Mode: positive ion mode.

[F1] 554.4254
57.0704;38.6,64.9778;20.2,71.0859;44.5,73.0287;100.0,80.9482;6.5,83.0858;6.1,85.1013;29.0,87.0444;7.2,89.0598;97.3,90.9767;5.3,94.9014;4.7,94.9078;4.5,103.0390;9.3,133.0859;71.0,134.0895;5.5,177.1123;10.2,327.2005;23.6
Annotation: Ion C28H60NO9+, likely [M+NH4]+ of C28H56O9; structure open. Estimated probability 0.98. Retention time: 302 s.
Fragment ions: 327.2005 C14H31O8+; 177.1123 C8H17O4+; 133.0859 C6H13O3+; 103.0390 C4H7O3+; 89.0598 C4H9O2+; 87.0444 C4H7O2+; 85.1013 C6H13+; 83.0858 C6H11+; 73.0287 C3H5O2+; 71.0859 C5H11+; 57.0704 C4H9+
Chance of each structure for C28H56O9 [M+NH4]+: CCCCCCCCCCCCCC(=O)OCCOCCOCCOCCOCCOCCOCCO (0.25); none of these (0.75)

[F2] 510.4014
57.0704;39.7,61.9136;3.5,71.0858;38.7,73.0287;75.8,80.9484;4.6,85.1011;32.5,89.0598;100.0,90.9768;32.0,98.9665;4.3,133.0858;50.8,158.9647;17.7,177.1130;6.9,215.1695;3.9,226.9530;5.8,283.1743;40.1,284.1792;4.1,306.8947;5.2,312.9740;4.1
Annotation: Ion C26H56NO8+, likely [M+NH4]+ of C26H52O8; structure open. Class: Carboxylic acids and derivatives. Estimated probability 0.98. Retention time: 304 s.
Fragment ions: 283.1743 C12H27O7+; 177.1130 C8H17O4+; 133.0858 C6H13O3+; 89.0598 C4H9O2+; 85.1011 C6H13+; 73.0287 C3H5O2+; 71.0858 C5H11+; 57.0704 C4H9+
Chance of each structure for C26H52O8 [M+NH4]+: CCCCCCCCCCCCCOCCOCCOCCOCCOCCOCCOC=O (in silico) (0.05); CCCCCCCCCCCCCC(=O)OCCOCCOCCOCCOCCOCCO (0.05); none of these (0.90)

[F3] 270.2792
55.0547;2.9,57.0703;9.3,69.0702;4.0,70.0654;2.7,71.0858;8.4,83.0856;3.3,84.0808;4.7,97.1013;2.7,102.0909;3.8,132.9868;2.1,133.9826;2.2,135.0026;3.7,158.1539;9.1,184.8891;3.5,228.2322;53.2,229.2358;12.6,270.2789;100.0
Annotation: Ion C17H36NO+, likely [M+H]+ of C17H35NO; structure open. Estimated probability 0.97. Retention time: 305 s.
Fragment ions: 270.2789 precursor; 228.2322 C14H30NO+ (C3H6 lost); 158.1539 C9H20NO+ (C8H16 lost); 102.0909 C5H12NO+ (C12H24 lost); 97.1013 C7H13+ (C10H23NO lost); 84.0808 C5H10N+ (C12H26O lost); 83.0856 C6H11+ (C11H25NO lost); 71.0858 C5H11+ (C12H25NO lost); 70.0654 C4H8N+; 69.0702 C5H9+; 57.0703 C4H9+; 55.0547 C4H7+

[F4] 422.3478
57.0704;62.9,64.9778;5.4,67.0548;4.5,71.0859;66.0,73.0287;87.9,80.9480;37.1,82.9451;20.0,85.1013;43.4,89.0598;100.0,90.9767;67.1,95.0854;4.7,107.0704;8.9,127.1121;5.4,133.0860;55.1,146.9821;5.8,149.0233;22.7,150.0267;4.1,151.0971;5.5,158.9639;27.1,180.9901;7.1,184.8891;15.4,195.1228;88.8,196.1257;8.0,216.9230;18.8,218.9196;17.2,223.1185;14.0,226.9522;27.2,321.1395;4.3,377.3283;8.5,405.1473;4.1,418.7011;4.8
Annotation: Ion C22H48NO6+, likely [M+NH4]+ of C22H44O6; structure open. Class: Carboxylic acids and derivatives. Estimated probability 0.93. Retention time: 308 s.
Fragment ions: 377.3283 C21H45O5+ (CH3NO lost); 223.1185 C9H19O6+ (C13H29N lost); 195.1228 C8H19O5+; 151.0971 C6H15O4+; 127.1121 C8H15O+; 107.0704 C4H11O3+; 95.0854 C7H11+; 85.1013 C6H13+; 73.0287 C3H5O2+; 71.0859 C5H11+; 67.0548 C5H7+; 57.0704 C4H9+

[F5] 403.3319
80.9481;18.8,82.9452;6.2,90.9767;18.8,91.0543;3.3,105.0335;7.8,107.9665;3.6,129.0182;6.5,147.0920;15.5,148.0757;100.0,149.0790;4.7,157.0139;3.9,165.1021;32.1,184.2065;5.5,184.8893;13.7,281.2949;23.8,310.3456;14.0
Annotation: Ion C25H43N2O2+, likely [M+H]+ of C25H42N2O2; structure open. Class: Benzene and substituted derivatives. Estimated probability 0.95. Retention time: 309 s.
Fragment ions: 281.2949 C18H37N2+ (C7H6O2 lost); 184.2065 C12H26N+; 165.1021 C9H13N2O+; 148.0757 C9H10NO+; 147.0920 C9H11N2+; 105.0335 C7H5O+

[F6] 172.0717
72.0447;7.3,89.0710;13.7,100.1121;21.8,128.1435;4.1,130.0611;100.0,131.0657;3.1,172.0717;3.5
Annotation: Ion C6H10N3O3+, likely [M+H]+ of C6H9N3O3; structure open. Estimated probability 0.92. Retention time: 309 s.
Fragment ions: 172.0717 precursor; 130.0611 C4H8N3O2+ (C2H2O lost); 89.0710 C3H9N2O+ (C3HNO2 lost); 72.0447 C3H6NO+ (C3H4N2O2 lost)
Chance of each structure for C6H9N3O3 [M+H]+: 1-[2-(nitromethylidene)imidazolidin-1-yl]ethanone, CC(=O)N1CCNC1=C[N+](=O)[O-] (0.11); none of these (0.89)

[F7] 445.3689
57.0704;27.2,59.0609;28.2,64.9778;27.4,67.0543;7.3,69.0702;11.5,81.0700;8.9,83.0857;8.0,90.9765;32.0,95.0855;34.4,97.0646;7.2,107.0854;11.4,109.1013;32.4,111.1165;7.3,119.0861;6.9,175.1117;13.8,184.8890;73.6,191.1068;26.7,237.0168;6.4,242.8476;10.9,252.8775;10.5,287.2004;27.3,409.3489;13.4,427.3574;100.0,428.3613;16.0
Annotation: Ion C29H49O3+, likely [M+H]+ of C29H48O3; structure open. Class: Steroids and steroid derivatives. Estimated probability 0.98. Retention time: 317 s.
Fragment ions: 427.3574 C29H47O2+ (H2O lost); 409.3489 C29H45O+ (2 H2O lost); 287.2004 C19H27O2+ (C10H22O lost); 191.1068 C12H15O2+; 175.1117 C12H15O+; 119.0861 C9H11+; 111.1165 C8H15+; 109.1013 C8H13+; 107.0854 C8H11+; 97.0646 C6H9O+; 95.0855 C7H11+; 83.0857 C6H11+; 81.0700 C6H9+; 69.0702 C5H9+; 67.0543 C5H7+; 57.0704 C4H9+

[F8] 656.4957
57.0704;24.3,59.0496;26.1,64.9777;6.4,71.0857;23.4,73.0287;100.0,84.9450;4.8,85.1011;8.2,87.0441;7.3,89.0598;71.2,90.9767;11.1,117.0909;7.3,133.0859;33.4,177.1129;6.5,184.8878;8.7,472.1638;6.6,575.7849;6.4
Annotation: Ion C33H70NO11+, likely [M+NH4]+ of C33H66O11; structure open. Estimated probability 0.92. Retention time: 318 s.
Fragment ions: 177.1129 C8H17O4+; 133.0859 C6H13O3+; 117.0909 C6H13O2+; 89.0598 C4H9O2+; 87.0441 C4H7O2+; 85.1011 C6H13+; 73.0287 C3H5O2+; 71.0857 C5H11+; 59.0496 C3H7O+; 57.0704 C4H9+
Chance of each structure for C33H66O11 [M+NH4]+: CCCCCCCCCCCCCOCCOCCOCCOCCOCCOCCOCCOCCOCCC(=O)OC (0.05); CCCCCCCCCCCCCOCCOCCOCCOCCOCCOCCOCCOCCOCCOC(C)=O (0.05); CCCCCCCCCCOCCOCCOCCOCCOCCOCCOCCOCCOCCC(=O)OC(C)(C)C (0.03); none of these (0.87)

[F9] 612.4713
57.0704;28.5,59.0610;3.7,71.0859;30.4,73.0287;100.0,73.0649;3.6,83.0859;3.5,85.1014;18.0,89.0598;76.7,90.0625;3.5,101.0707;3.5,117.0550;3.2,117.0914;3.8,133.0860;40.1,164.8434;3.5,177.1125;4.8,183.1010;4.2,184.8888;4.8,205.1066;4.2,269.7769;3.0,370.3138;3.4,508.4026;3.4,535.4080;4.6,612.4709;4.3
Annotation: Ion C31H66NO10+, likely [M+NH4]+ of C31H62O10; structure open. Estimated probability 0.97. Retention time: 319 s.
Fragment ions: 612.4709 precursor; 205.1066 C9H17O5+; 183.1010 C10H15O3+; 177.1125 C8H17O4+; 133.0860 C6H13O3+; 89.0598 C4H9O2+; 85.1014 C6H13+; 73.0287 C3H5O2+; 71.0859 C5H11+; 57.0704 C4H9+

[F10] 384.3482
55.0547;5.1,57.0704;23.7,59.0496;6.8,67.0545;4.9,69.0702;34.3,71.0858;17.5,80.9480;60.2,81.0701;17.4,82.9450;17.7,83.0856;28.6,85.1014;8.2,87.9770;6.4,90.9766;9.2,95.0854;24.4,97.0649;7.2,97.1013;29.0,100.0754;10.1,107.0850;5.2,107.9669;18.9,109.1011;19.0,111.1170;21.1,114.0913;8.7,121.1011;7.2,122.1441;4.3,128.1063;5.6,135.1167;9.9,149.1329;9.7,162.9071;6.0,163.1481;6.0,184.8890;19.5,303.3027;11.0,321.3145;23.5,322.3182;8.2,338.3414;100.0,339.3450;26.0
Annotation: Ion C23H46NO3+, likely [M+H]+ of C23H45NO3; structure open. Estimated probability 0.94. Retention time: 320 s.
Fragment ions: 338.3414 C22H44NO+ (CH2O2 lost); 321.3145 C22H41O+ (CH5NO2 lost); 163.1481 C12H19+; 149.1329 C11H17+; 135.1167 C10H15+; 128.1063 C7H14NO+; 121.1011 C9H13+; 114.0913 C6H12NO+; 111.1170 C8H15+; 109.1011 C8H13+; 107.0850 C8H11+; 100.0754 C5H10NO+; 97.1013 C7H13+; 97.0649 C6H9O+; 95.0854 C7H11+; 85.1014 C6H13+; 83.0856 C6H11+; 81.0701 C6H9+; 71.0858 C5H11+; 69.0702 C5H9+; 67.0545 C5H7+; 59.0496 C3H7O+; 57.0704 C4H9+; 55.0547 C4H7+

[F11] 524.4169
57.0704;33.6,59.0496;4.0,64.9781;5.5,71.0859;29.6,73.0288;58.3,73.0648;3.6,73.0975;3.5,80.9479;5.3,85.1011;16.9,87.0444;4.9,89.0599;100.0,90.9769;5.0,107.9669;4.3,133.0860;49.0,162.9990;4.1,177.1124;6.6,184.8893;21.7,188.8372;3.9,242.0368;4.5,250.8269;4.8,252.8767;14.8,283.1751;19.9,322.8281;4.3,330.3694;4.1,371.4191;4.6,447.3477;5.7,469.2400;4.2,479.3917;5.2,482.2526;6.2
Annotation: Ion C27H58NO8+, likely [M+NH4]+ of C27H54O8; structure open. Class: Carboxylic acids and derivatives. Estimated probability 0.93. Retention time: 323 s.
Fragment ions: 479.3917 C26H55O7+ (CH3NO lost); 283.1751 C12H27O7+; 87.0444 C4H7O2+; 85.1011 C6H13+; 73.0288 C3H5O2+; 71.0859 C5H11+; 59.0496 C3H7O+; 57.0704 C4H9+
Chance of each structure for C27H54O8 [M+NH4]+: CCCCCCCCCCCCCCOCCOCCOCCOCCOCCOCCOC=O (in silico) (0.14); none of these (0.86)

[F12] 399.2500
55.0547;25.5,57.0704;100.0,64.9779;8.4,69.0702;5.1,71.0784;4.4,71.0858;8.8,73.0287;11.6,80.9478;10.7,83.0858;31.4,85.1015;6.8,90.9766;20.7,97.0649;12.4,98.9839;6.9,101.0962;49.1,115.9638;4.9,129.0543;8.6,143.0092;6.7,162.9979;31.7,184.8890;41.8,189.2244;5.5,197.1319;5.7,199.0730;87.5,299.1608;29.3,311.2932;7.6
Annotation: C18H39O7P, seen as [M+H]+; assigned to Tri(butoxyethyl)phosphate, CCCCOCCOP(=O)(OCCOCCCC)OCCOCCCC. Class: Organic phosphoric acids and derivatives. Estimated probability 0.91. Retention time: 323 s.
Fragment ions: 299.1608 C12H28O6P+ from *OP(=O)(OCCOCCCC)OCCOCCCC; 199.0730 C6H16O5P+; 197.1319 C15H17+; 129.0543 C6H9O3+; 101.0962 C6H13O+ from *CCOCCCC; 98.9839 H4O4P+; 97.0649 C6H9O+; 85.1015 C6H13+; 83.0858 C6H11+; 73.0287 C3H5O2+; 71.0858 C5H11+; 69.0702 C5H9+; 57.0704 C4H9+ from *CCCC; 55.0547 C4H7+
Chance of each structure for C18H39O7P [M+H]+: Tri(butoxyethyl)phosphate, CCCCOCCOP(=O)(OCCOCCCC)OCCOCCCC (0.91); none of these (0.09)

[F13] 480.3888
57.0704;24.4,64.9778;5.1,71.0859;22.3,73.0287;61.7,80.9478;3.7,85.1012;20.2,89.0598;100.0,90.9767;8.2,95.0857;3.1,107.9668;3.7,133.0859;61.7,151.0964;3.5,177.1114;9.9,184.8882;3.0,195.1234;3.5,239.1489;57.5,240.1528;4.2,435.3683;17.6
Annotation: Ion C25H54NO7+, likely [M+NH4]+ of C25H50O7; structure open. Class: Carboxylic acids and derivatives. Estimated probability 0.93. Retention time: 323 s.
Fragment ions: 435.3683 C24H51O6+ (CH3NO lost); 239.1489 C10H23O6+; 85.1012 C6H13+; 73.0287 C3H5O2+; 71.0859 C5H11+; 57.0704 C4H9+
Chance of each structure for C25H50O7 [M+NH4]+: CCCCCCCCCCCCCCOCCOCCOCCOCCOCCOC=O (in silico) (0.11); CCCCCCCCCCCCCOCCOCCOCCOCCOCCOC(C)=O (0.05); none of these (0.84)

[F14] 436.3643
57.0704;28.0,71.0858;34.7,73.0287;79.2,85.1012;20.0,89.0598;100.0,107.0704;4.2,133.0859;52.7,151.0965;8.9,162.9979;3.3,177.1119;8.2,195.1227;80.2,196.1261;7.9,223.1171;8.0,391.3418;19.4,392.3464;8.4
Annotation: Ion C23H50NO6+, likely [M+NH4]+ of C23H46O6; structure open. Class: Carboxylic acids and derivatives. Estimated probability 0.90. Retention time: 324 s.
Fragment ions: 391.3418 C22H47O5+ (CH3NO lost); 223.1171 C9H19O6+; 195.1227 C8H19O5+; 151.0965 C6H15O4+; 107.0704 C4H11O3+; 85.1012 C6H13+; 73.0287 C3H5O2+; 71.0858 C5H11+; 57.0704 C4H9+
Chance of each structure for C23H46O6 [M+NH4]+: CCCCCCCCCCCCCCOCCOCCOCCOCCOC=O (in silico) (0.21); none of these (0.79)

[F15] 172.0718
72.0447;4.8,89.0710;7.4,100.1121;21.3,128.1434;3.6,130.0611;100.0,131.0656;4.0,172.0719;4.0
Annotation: Ion C6H10N3O3+, likely [M+H]+ of C6H9N3O3; structure open. Estimated probability 0.92. Retention time: 330 s.
Fragment ions: 172.0719 precursor; 130.0611 C4H8N3O2+ (C2H2O lost); 89.0710 C3H9N2O+ (C3HNO2 lost); 72.0447 C3H6NO+ (C3H4N2O2 lost)
Chance of each structure for C6H9N3O3 [M+H]+: 1-[2-(nitromethylidene)imidazolidin-1-yl]ethanone, CC(=O)N1CCNC1=C[N+](=O)[O-] (0.11); none of these (0.89)

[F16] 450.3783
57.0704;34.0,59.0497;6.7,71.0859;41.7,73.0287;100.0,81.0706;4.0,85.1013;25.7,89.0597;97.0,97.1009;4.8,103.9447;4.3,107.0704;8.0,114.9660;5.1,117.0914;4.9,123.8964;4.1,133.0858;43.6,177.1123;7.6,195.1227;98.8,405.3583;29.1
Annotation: Ion C24H52NO6+, likely [M+NH4]+ of C24H48O6; structure open. Class: Carboxylic acids and derivatives. Estimated probability 0.98. Retention time: 334 s.
Fragment ions: 405.3583 C23H49O5+ (CH3NO lost); 195.1227 C8H19O5+; 117.0914 C6H13O2+; 107.0704 C4H11O3+; 97.1009 C7H13+; 85.1013 C6H13+; 73.0287 C3H5O2+; 71.0859 C5H11+; 59.0497 C3H7O+; 57.0704 C4H9+
Chance of each structure for C24H48O6 [M+NH4]+: CCCCCCCCCCCCCCCOCCOCCOCCOCCOC=O (in silico) (0.20); none of these (0.80)

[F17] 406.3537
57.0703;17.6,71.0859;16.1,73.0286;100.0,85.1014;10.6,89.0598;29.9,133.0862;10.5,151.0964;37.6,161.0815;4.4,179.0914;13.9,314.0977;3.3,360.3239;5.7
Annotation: Ion C22H48NO5+, likely [M+NH4]+ of C22H44O5; structure open. Estimated probability 0.92. Retention time: 335 s.
Fragment ions: 179.0914 C7H15O5+; 161.0815 C7H13O4+; 151.0964 C6H15O4+; 85.1014 C6H13+; 73.0286 C3H5O2+; 71.0859 C5H11+; 57.0703 C4H9+
Chance of each structure for C22H44O5 [M+NH4]+: CCCCCCCCCCCCCCCOCCOCCOCCOC=O (in silico) (0.16); none of these (0.84)

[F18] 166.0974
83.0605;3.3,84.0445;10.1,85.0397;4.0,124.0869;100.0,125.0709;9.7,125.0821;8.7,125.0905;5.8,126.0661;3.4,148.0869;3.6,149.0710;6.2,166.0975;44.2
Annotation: The ion is C8H12N3O+. Estimated probability 0.99. Retention time: 338 s.
Fragment ions: 166.0975 precursor; 149.0710 C8H9N2O+ (NH3 lost); 125.0709 C6H9N2O+ (C2H3N lost); 124.0869 C6H10N3+ (C2H2O lost); 84.0445 C4H6NO+ (C4H6N2 lost)

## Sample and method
Instrument: Q Exactive
Method: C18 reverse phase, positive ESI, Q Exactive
Run type: blank
Accession: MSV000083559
